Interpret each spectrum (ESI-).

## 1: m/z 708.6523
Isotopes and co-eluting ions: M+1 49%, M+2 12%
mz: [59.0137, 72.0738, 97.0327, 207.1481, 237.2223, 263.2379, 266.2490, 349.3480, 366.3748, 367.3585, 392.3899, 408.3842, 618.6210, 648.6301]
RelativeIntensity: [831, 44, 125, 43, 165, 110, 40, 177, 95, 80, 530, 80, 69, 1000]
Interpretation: The ion is C44H86NO5-. It comes off at 905 s. CE 30.
Peak formulas, by exact mass: 59.0137 C2H3O2- | 237.2223 C16H29O- | 263.2379 C18H31O- | 266.2490 C17H32NO- | 349.3480 C24H45O- | 366.3748 C24H48NO- | 367.3585 C24H47O2- | 392.3899 C26H50NO- | 408.3842 C26H50NO2- | 618.6210 C41H80NO2- (C3H6O3 lost) | 648.6301 C42H82NO3- (C2H4O2 lost)

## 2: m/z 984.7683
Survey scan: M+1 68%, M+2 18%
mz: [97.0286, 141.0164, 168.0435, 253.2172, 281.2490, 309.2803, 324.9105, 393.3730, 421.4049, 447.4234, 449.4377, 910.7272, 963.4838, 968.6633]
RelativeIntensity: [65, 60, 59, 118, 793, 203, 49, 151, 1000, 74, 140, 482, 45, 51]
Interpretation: PC 20:1_26:1, C54H104NO8P, [M+CH3COO]-; phosphatidylcholine by its class-specific fragments. It comes off at 916 s. CE 30.
Peak formulas, by exact mass: 97.0286 C5H5O2- | 168.0435 C4H11NO4P- | 253.2172 C16H29O2- | 281.2490 C18H33O2- | 309.2803 C20H37O2- | 393.3730 C26H49O2- | 421.4049 C28H53O2- | 447.4234 C30H55O2- | 449.4377 C30H57O2- | 910.7272 C53H101NO8P- (C3H6O2 lost)

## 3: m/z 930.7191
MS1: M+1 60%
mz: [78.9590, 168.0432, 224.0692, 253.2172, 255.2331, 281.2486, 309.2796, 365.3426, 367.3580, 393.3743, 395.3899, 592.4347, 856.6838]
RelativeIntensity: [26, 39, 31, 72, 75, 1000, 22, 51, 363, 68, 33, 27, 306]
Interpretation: Lipid: PC 18:1_24:0 (C50H98NO8P, [M+CH3COO]-). Double-bond positions are not determined. It comes off at 904 s. CE 30.
Peak formulas, by exact mass: 253.2172 C16H29O2- | 255.2331 C16H31O2- | 281.2486 C18H33O2- | 365.3426 C24H45O2- | 367.3580 C24H47O2- | 393.3743 C26H49O2-

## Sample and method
Species: Mus musculus
MS platform: Thermo Q Exactive Plus Orbitrap
Time: 48 hours after transfection
Strain: N2A Piezo1 knockout cell line
Material: Neuro2A cells
Method: negative ionization, reversed phase lipidomics
Sample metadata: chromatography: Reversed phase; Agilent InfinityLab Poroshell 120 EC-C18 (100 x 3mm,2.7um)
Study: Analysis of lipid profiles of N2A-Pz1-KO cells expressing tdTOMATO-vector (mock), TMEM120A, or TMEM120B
